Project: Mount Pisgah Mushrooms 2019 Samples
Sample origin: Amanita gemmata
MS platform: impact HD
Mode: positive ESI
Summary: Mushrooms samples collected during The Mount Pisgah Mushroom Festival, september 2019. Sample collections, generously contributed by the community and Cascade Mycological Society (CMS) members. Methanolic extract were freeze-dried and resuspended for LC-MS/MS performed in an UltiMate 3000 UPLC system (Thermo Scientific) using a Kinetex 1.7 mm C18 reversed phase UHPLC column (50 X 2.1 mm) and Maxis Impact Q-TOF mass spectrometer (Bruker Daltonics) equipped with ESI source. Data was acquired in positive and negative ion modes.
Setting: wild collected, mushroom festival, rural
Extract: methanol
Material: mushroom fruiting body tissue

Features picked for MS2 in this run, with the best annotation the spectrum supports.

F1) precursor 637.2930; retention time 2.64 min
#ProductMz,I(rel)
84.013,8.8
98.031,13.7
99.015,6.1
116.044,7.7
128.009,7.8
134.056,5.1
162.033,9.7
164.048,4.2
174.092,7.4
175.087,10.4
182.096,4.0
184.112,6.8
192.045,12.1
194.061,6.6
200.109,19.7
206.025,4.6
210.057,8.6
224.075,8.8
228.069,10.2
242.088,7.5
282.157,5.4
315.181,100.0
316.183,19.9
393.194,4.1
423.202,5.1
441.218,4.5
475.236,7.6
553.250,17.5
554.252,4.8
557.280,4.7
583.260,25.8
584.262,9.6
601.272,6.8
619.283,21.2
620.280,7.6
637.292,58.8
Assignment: C36H43F2N2O4S+ fits the precursor and fragments; [M+H]+ of C36H42F2N2O4S. Structure not assigned.
Annotated peaks: m/z 182.096 C13H12N+; m/z 184.112 C13H14N+; m/z 224.075 C8H15FNO3S+; m/z 315.181 C14H29F2O3S+; m/z 583.260 C36H37F2N2OS+ (loss of 3 H2O); m/z 601.272 C36H39F2N2O2S+ (loss of 2 H2O); m/z 619.283 C36H41F2N2O3S+ (loss of H2O); m/z 637.292 precursor

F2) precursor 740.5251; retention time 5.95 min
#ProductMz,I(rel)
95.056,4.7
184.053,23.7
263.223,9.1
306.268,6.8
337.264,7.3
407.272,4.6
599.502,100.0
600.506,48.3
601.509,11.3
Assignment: [M+H]+ of PE 36:4, C41H74NO8P (rule-based lipid annotation). Sum composition; the individual chains are not resolved.
Annotated peaks: m/z 599.502 C39H67O4+

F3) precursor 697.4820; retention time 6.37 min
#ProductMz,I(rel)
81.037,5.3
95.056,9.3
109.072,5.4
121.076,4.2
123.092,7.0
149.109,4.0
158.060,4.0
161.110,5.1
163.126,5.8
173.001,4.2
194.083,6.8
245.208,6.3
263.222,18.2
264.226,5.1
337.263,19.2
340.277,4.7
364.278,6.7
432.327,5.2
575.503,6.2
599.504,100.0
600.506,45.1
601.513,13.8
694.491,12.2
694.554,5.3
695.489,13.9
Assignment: C39H70O8P+; most likely C39H69O8P as [M+H]+. No structure assigned. Likely class: Glycerophospholipids. Confidence 0.91.
Annotated peaks: m/z 173.001 C6H6O4P+; m/z 263.222 C14H31O4+; m/z 575.503 C37H67O4+; m/z 599.504 C39H67O4+ (loss of H3PO4)

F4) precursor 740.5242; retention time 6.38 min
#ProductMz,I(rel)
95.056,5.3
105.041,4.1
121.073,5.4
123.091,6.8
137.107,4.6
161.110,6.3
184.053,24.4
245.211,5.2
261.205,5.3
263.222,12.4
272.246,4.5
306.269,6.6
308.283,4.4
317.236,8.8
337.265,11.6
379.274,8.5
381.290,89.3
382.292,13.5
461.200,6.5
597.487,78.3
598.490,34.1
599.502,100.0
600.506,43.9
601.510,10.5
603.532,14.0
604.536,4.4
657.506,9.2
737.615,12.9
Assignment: Level 3: PE 36:4 | C41H74NO8P | [M+H]+. Sum composition; the individual chains are not resolved.
Annotated peaks: m/z 245.211 C14H29O3+; m/z 261.205 C14H29O4+; m/z 263.222 C14H31O4+; m/z 599.502 C39H67O4+; m/z 603.532 C39H71O4+

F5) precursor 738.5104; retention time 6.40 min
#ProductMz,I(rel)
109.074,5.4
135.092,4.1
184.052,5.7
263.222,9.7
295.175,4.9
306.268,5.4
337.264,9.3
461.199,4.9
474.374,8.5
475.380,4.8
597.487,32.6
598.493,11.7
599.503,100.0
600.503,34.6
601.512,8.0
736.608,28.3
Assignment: Fragments are those of a phosphatidylethanolamine. Mass fits PE 36:5, C41H72NO8P, as [M+H]+.
Annotated peaks: m/z 263.222 C14H31O4+; m/z 475.380 C30H51O4+; m/z 597.487 C39H65O4+; m/z 599.503 C39H67O4+

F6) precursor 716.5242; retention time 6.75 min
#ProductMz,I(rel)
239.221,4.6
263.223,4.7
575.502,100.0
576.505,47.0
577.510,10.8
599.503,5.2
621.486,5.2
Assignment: phosphatidylethanolamine; PE 34:2; C39H74NO8P; [M+H]+.
Annotated peaks: m/z 263.223 C14H31O4+; m/z 575.502 C37H67O4+; m/z 621.486 C34H70O7P+ (loss of C5H5NO)

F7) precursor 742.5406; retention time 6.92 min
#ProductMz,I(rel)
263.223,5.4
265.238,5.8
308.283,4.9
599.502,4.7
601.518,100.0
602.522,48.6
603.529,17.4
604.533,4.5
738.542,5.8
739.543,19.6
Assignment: Lipid: PE 36:3 (C41H76NO8P, [M+H]+).
Annotated peaks: m/z 599.502 C39H67O4+; m/z 601.518 C39H69O4+

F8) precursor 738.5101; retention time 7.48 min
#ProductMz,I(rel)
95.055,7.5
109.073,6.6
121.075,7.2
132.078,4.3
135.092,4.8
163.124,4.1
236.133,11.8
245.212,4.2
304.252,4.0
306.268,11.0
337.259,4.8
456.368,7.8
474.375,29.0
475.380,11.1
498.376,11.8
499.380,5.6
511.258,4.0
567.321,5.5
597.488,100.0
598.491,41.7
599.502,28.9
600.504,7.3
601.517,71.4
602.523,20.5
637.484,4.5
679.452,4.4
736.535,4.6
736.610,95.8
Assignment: PE 36:5, C41H72NO8P, [M+H]+; phosphatidylethanolamine by its class-specific fragments.
Annotated peaks: m/z 245.212 C14H29O3+; m/z 456.368 C26H50NO5+; m/z 597.488 C39H65O4+; m/z 599.502 C39H67O4+; m/z 601.517 C39H69O4+; m/z 637.484 C41H65O5+

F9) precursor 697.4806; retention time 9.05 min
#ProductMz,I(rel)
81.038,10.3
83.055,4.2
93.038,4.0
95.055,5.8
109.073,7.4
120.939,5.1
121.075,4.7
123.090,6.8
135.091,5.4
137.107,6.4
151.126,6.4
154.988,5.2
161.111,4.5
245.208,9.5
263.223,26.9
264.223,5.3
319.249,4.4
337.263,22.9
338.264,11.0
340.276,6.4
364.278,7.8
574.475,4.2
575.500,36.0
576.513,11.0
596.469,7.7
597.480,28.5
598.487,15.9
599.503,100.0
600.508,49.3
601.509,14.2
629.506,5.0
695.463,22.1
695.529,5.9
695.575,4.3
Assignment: C39H70O8P+; most likely C39H69O8P as [M+H]+. No structure assigned. Likely class: Glycerophospholipids. Confidence 0.92.
Annotated peaks: m/z 263.223 C14H31O4+; m/z 319.249 C17H35O5+; m/z 576.513 C37H68O4+•; m/z 599.503 C39H67O4+ (loss of H3PO4)

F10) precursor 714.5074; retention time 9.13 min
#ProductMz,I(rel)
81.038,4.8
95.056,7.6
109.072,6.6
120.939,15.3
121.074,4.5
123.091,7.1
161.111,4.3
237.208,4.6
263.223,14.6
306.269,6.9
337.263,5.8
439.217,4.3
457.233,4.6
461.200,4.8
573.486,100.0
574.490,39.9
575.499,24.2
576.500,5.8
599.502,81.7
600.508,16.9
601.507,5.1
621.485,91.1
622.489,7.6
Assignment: [M+H]+ of PE 34:3, C39H72NO8P (rule-based lipid annotation). Only the total of carbons and double bonds is known.
Annotated peaks: m/z 263.223 C14H31O4+; m/z 457.233 C23H38O7P+; m/z 573.486 C37H65O4+; m/z 621.485 C34H70O7P+ (loss of C5H3NO)
